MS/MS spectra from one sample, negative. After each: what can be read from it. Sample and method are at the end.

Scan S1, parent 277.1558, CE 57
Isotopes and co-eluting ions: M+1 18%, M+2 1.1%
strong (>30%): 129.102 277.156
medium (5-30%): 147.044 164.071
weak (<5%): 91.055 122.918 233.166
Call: [M-H]- of C15H22N2O3: H-Ile-Phe, CCC(C)C(N)C(=O)NC(Cc1ccccc1)C(=O)O, or an isomer much like it. (p = 0.97). Observed at 2.1 min.
Peaks:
  91.055 C7H7- (C8H14N2O3 lost)
  129.102 C6H13N2O- (C9H8O2 lost)
  147.044 C9H7O2- (C6H14N2O lost)
  164.071 C9H10NO2- (C6H11NO lost)
  233.166 C14H21N2O- (CO2 lost)
  277.156 precursor

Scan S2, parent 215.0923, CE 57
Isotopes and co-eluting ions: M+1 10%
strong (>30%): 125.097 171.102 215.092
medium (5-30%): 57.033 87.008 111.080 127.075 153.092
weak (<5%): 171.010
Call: C10H15O5-; most likely C10H16O5 as [M-H]-. No structure assigned. (p = 0.93). Observed at 0.5 min.
Peaks:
  57.033 C3H5O- (C7H10O4 lost)
  87.008 C3H3O3- (C7H12O2 lost)
  111.080 C7H11O- (C3H4O4 lost)
  125.097 C8H13O- (C2H2O4 lost)
  127.075 C7H11O2- (C3H4O3 lost)
  153.092 C9H13O2- (CH2O3 lost)
  171.102 C9H15O3- (CO2 lost)
  215.092 precursor

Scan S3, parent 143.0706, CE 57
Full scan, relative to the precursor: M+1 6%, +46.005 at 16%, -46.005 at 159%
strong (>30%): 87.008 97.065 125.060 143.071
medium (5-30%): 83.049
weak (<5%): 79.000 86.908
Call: Best ion formula, uncertain: C7H11O3-. (p = 0.90). Observed at 0.5 min.
Peaks:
  83.049 C5H7O- (C2H4O2 lost)
  87.008 C3H3O3- (C4H8 lost)
  97.065 C6H9O- (CH2O2 lost)
  125.060 C7H9O2- (H2O lost)
  143.071 precursor

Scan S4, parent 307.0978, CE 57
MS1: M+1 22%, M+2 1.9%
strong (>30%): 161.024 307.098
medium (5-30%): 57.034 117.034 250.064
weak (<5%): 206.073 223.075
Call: C19H15O4-; most likely C19H16O4 as [M-H]-. No structure assigned. Class: Coumarins and derivatives. (p = 1.00). Observed at 0.4 min.
Peaks:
  57.034 C3H5O-
  117.034 C8H5O- (C11H10O3 lost)
  161.024 C9H5O3- (C10H10O lost)
  223.075 C15H11O2- (C4H4O2 lost)
  250.064 C16H10O3-•
  307.098 precursor

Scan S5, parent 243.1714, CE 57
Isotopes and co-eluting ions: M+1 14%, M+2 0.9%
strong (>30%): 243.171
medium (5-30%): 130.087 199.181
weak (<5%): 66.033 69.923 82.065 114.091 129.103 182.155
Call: Ion formula C12H23N2O3-; adduct and structure open. Class: Carboxylic acids and derivatives. (p = 1.00). Observed at 2.0 min.
Peaks:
  66.033 C4H4N- (C8H19NO3 lost)
  82.065 C5H8N- (C7H15NO3 lost)
  114.091 C6H12NO- (C6H11NO2 lost)
  129.103 C6H13N2O- (C6H10O2 lost)
  130.087 C6H12NO2- (C6H11NO lost)
  182.155 C11H20NO- (CH3NO2 lost)
  199.181 C11H23N2O- (CO2 lost)
  243.171 precursor

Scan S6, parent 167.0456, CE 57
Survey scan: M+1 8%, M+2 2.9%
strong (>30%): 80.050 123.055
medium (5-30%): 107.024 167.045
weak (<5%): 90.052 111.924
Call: C7H7N2O3-; most likely C7H8N2O3 as [M-H]-. No structure assigned. (p = 0.93). Observed at 0.6 min.
Peaks:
  80.050 C5H6N- (C2HNO3 lost)
  107.024 C5H3N2O- (C2H4O2 lost)
  123.055 C6H7N2O- (CO2 lost)
  167.045 precursor

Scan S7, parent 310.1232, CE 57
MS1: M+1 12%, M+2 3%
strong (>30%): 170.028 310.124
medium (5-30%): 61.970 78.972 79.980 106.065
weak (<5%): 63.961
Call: Neutral formula C14H21N3O3S ([M-H]-); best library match tolazamide, SMILES C(=O)(NN1CCCCCC1)NS(=O)(=O)c1ccc(C)cc1. Observed at 0.4 min.
Peaks:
  106.065 C7H8N-
  170.028 C7H8NO2S- (*NS(=O)(=O)c1ccc(C)cc1)
  310.124 precursor

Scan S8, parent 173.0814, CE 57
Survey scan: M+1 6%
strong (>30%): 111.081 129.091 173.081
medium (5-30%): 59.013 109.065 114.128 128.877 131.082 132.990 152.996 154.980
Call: C8H13O4-; most likely C8H14O4 as [M-H]-. No structure assigned. Class: Fatty Acyls. (p = 1.00). Observed at 0.6 min.
Structure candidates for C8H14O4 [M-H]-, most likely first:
  Suberic acid, O=C(O)CCCCCCC(=O)O 6%
  2-Ethyladipic acid, CCC(CCCC(=O)O)C(=O)O 5%
  not listed 89%
Peaks:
  59.013 C2H3O2- (C6H10O2 lost)
  109.065 C7H9O- (CH2O2 + H2O lost)
  111.081 C7H11O- (CH2O3 lost)
  129.091 C7H13O2- (CO2 lost)
  173.081 precursor

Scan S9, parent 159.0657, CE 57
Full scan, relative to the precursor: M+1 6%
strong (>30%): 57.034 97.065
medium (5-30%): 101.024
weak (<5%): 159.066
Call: Ion formula C7H11O4-; adduct and structure open. (p = 1.00). Observed at 0.5 min.
Peaks:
  57.034 C3H5O- (C4H6O3 lost)
  97.065 C6H9O- (CH2O3 lost)
  101.024 C4H5O3- (C3H6O lost)
  159.066 precursor

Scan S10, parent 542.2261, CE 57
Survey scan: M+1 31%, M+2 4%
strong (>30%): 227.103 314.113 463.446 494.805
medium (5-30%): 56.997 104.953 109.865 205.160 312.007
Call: No confident match or formula. Observed at 1.9 min.

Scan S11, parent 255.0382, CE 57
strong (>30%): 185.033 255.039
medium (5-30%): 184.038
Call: C11H6F3N2O2-; most likely C11H7F3N2O2 as [M-H]-. No structure assigned. Class: Benzene and substituted derivatives. (p = 0.99). Observed at 0.4 min.
Structure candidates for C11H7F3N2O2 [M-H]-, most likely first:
  N-[4-cyano-3-(trifluoromethyl)phenyl]-2-oxopropanamide, CC(=O)C(=O)Nc1ccc(C#N)c(C(F)(F)F)c1 24%
  not listed 76%
Peaks:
  184.038 C9H5F3N- (C2HNO2 lost)
  185.033 C8H4F3N2- (C3H2O2 lost)
  255.039 precursor

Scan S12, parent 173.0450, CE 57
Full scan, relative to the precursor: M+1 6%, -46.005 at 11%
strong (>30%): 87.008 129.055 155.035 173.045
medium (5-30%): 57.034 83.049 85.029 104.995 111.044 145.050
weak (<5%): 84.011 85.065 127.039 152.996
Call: Level 3: related to the [M-H]- ion of 3-Hydroxyglutaric acid, O=C(O)CC(O)CC(=O)O, with +C2H2 (+26.0157 Da). Formula C7H10O5, [M-H]-. Probably C2H2 more (two carbons and a double bond); the site is not known. Treat the relationship as a lead only. Observed at 0.9 min.
Peaks:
  57.034 C3H5O- (C4H4O4 lost)
  83.049 C5H7O- (C2H2O4 lost)
  85.029 C4H5O2- (C3H4O3 lost)
  87.008 C3H3O3- (C4H6O2 lost)
  111.044 C6H7O2- (CH2O3 lost)
  127.039 C6H7O3- (CH2O2 lost)
  129.055 C6H9O3- (CO2 lost)
  155.035 C7H7O4- (H2O lost)
  173.045 precursor

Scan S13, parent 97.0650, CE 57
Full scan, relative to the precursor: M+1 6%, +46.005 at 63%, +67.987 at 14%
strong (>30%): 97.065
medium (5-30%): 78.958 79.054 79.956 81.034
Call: Ion formula C6H9O-; adduct and structure open. (p = 0.90). Observed at 0.5 min.
Peaks:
  79.054 C6H7- (H2O lost)
  81.034 C5H5O- (CH4 lost)
  97.065 precursor

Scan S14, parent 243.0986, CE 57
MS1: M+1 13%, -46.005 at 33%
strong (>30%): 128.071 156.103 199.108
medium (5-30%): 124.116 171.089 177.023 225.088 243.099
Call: Best ion formula, uncertain: C10H15N2O5-. Class: Carboxylic acids and derivatives. (p = 0.74). Observed at 1.4 min.
Peaks:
  128.071 C6H10NO2- (C4H5NO3 lost)
  156.103 C8H14NO2- (C2HNO3 lost)
  199.108 C9H15N2O3- (CO2 lost)
  225.088 C10H13N2O4- (H2O lost)
  243.099 precursor

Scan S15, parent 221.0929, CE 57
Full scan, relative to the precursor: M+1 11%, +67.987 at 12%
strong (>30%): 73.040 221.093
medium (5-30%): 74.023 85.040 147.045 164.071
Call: Ion formula C11H13N2O3-; adduct and structure open. (p = 1.00). Observed at 2.5 min.
Peaks:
  73.040 C2H5N2O- (C9H8O2 lost)
  74.023 C2H4NO2- (C9H9NO lost)
  85.040 C3H5N2O- (C8H8O2 lost)
  147.045 C9H7O2- (C2H6N2O lost)
  164.071 C9H10NO2- (C2H3NO lost)
  221.093 precursor

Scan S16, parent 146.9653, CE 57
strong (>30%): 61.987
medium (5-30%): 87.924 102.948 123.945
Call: Unknown. Observed at 0.7 min.

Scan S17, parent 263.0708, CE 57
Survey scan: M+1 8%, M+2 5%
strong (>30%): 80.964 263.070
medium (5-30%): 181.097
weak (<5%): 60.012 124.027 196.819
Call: C9H15N2O5S-; most likely C9H16N2O5S as [M-H]-. No structure assigned. Class: Carboxylic acids and derivatives. (p = 0.99). Observed at 1.6 min.
Peaks:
  80.964 HO3S- (C9H14N2O2 lost)
  181.097 C9H13N2O2- (H2O3S lost)
  263.070 precursor

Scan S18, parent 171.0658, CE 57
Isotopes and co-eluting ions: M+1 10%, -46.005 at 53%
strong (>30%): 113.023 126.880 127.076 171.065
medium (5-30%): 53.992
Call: Ion formula C8H11O4-; adduct and structure open. (p = 0.94). Observed at 0.5 min.
Peaks:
  113.023 C5H5O3- (C3H6O lost)
  127.076 C7H11O2- (CO2 lost)
  171.065 precursor

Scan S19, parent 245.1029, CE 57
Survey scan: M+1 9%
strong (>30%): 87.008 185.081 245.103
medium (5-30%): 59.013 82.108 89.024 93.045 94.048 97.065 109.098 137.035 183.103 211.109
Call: Ion formula C11H17O6-; adduct and structure open. (p = 0.99). Observed at 0.6 min.
Peaks:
  59.013 C2H3O2- (C9H14O4 lost)
  87.008 C3H3O3- (C8H14O3 lost)
  89.024 C3H5O3- (C8H12O3 lost)
  97.065 C6H9O- (C5H8O5 lost)
  183.103 C10H15O3- (CH2O3 lost)
  185.081 C9H13O4- (C2H4O2 lost)
  245.103 precursor

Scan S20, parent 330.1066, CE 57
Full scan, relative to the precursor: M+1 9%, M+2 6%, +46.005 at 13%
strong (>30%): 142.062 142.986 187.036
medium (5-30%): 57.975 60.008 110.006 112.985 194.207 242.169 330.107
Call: Level 2: nizatidine | C12H21N5O2S2 | [M-H]- | CNC(=C[N+](=O)[O-])NCCSCc1csc(CN(C)C)n1 Ambiguous: CN=C(C[N+](=O)[O-])NCCSCc1csc(CN(C)C)n1 fits too. Observed at 1.8 min.
Peaks:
  57.975 CNS-
  60.008 CH2NO2-
  110.006 C5H4NS-
  142.062 C5H8N3O2- (C7H12N2S2 lost)
  142.986 C5H5NS2-•
  187.036 C7H11N2S2- (C5H9N3O2 lost)
  330.107 precursor

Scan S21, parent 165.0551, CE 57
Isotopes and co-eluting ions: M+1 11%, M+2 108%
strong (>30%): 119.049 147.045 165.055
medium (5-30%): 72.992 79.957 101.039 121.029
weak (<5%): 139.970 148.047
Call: Ion formula C9H9O3-; adduct and structure open. (p = 1.00). Observed at 0.6 min.
Peaks:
  72.992 C2HO3- (C7H8 lost)
  101.039 C8H5- (CH2O2 + H2O lost)
  119.049 C8H7O- (CH2O2 lost)
  121.029 C7H5O2- (C2H4O lost)
  147.045 C9H7O2- (H2O lost)
  165.055 precursor

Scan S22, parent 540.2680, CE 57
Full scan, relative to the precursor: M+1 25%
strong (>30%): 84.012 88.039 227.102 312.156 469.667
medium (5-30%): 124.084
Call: Unknown. Observed at 1.9 min.

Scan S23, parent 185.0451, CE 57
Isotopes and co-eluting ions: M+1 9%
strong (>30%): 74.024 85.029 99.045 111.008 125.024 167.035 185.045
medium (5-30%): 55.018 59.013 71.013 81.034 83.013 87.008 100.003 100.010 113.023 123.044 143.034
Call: Formula only (level 4): ion C8H9O5-; adduct uncertain. Observed at 2.0 min.
Peaks:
  55.018 C3H3O- (C5H6O4 lost)
  59.013 C2H3O2- (C6H6O3 lost)
  71.013 C3H3O2- (C5H6O3 lost)
  81.034 C5H5O- (C3H4O4 lost)
  83.013 C4H3O2- (C4H6O3 lost)
  85.029 C4H5O2- (C4H4O3 lost)
  87.008 C3H3O3- (C5H6O2 lost)
  99.045 C5H7O2- (C3H2O3 lost)
  111.008 C5H3O3- (C3H6O2 lost)
  113.023 C5H5O3- (C3H4O2 lost)
  123.044 C7H7O2- (CH2O3 lost)
  125.024 C6H5O3- (C2H4O2 lost)
  143.034 C6H7O4- (C2H2O lost)
  167.035 C8H7O4- (H2O lost)
  185.045 precursor

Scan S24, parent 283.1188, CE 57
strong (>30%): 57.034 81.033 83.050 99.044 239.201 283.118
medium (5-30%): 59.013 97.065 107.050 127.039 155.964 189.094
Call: Ion formula C14H19O6-; adduct and structure open. (p = 0.99). Observed at 0.4 min.
Structure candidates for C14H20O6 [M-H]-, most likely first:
  Clonostachydiol, CC1CCC(O)C=CC(=O)OC(C)C(O)C=CC(=O)O1 18%
  10-epi-colletodiol, CC1CC=CC(=O)OC(C)CC(O)C(O)C=CC(=O)O1 4%
  not listed 78%
Peaks:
  57.034 C3H5O-
  59.013 C2H3O2-
  81.033 C5H5O-
  83.050 C5H7O-
  97.065 C6H9O- (C8H10O5 lost)
  99.044 C5H7O2- (C9H12O4 lost)
  107.050 C7H7O- (C7H12O5 lost)
  127.039 C6H7O3- (C8H12O3 lost)
  283.118 precursor

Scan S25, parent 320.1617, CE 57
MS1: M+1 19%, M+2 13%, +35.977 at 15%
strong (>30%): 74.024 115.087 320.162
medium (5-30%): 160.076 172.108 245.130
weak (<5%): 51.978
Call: Ion formula C16H22N3O4-; adduct and structure open. Class: Polypeptides. (p = 1.00). Observed at 2.4 min.
Peaks:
  74.024 C2H4NO2-
  115.087 C5H11N2O-
  160.076 C10H10NO- (C6H12N2O3 lost)
  172.108 C7H14N3O2- (C9H8O2 lost)
  245.130 C14H17N2O2- (C2H5NO2 lost)
  320.162 precursor

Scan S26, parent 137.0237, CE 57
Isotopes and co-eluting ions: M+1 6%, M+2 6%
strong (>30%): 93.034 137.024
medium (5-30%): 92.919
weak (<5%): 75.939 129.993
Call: C7H5O3-; most likely C7H6O3 as [M-H]-. No structure assigned. (p = 0.96). Observed at 0.5 min.
Structure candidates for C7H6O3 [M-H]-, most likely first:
  Salicylic acid, O=C(O)c1ccccc1O 36%
  4-Hydroxybenzoic acid, O=C(O)c1ccc(O)cc1 4%
  3-hydroxybenzoic acid, O=C(O)c1cccc(O)c1 4%
  not listed 56%
Peaks:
  93.034 C6H5O- (CO2 lost)
  137.024 precursor

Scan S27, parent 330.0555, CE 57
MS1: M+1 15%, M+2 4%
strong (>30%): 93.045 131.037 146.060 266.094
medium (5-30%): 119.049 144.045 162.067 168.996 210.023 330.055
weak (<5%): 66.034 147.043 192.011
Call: [M-H]-, C15H13N3O4S, CN1C(C(=O)Nc2ccccn2)=C(O)c2ccccc2S1(=O)=O, Piroxicam [level 2] The spectrum does not separate it from CN1C(C(=O)Nc2ccccn2)C(=O)c2ccccc2S1(=O)=O. Class: Organoheterocyclic compounds / Benzothiazines. Observed at 0.4 min.
Peaks:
  66.034 C4H4N-
  93.045 C5H5N2-
  119.049 C8H7O-
  131.037 C8H5NO-•
  144.045 C9H6NO- (C6H6N2O3S lost)
  146.060 C9H8NO- (C6H4N2O3S lost)
  147.043 C9H7O2- (C6H5N3O2S lost)
  162.067 C8H8N3O- (C7H4O3S lost)
  168.996 C7H5O3S- (C8H7N3O lost)
  192.011 C9H6NO2S- (C6H6N2O2 lost)
  210.023 C9H8NO3S- (C6H4N2O lost)
  266.094 C15H12N3O2- (O2S lost)
  330.055 precursor

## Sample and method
Acquired on: Thermo Q Exactive HF hybrid Orbitrap
Run type: pooled QC
This injection: material: Media; sample source: bacterial growth media; chromatography: HILIC; ACQUITY UPLC BEH Amide (150 x 2.1mm,1.7um)
Data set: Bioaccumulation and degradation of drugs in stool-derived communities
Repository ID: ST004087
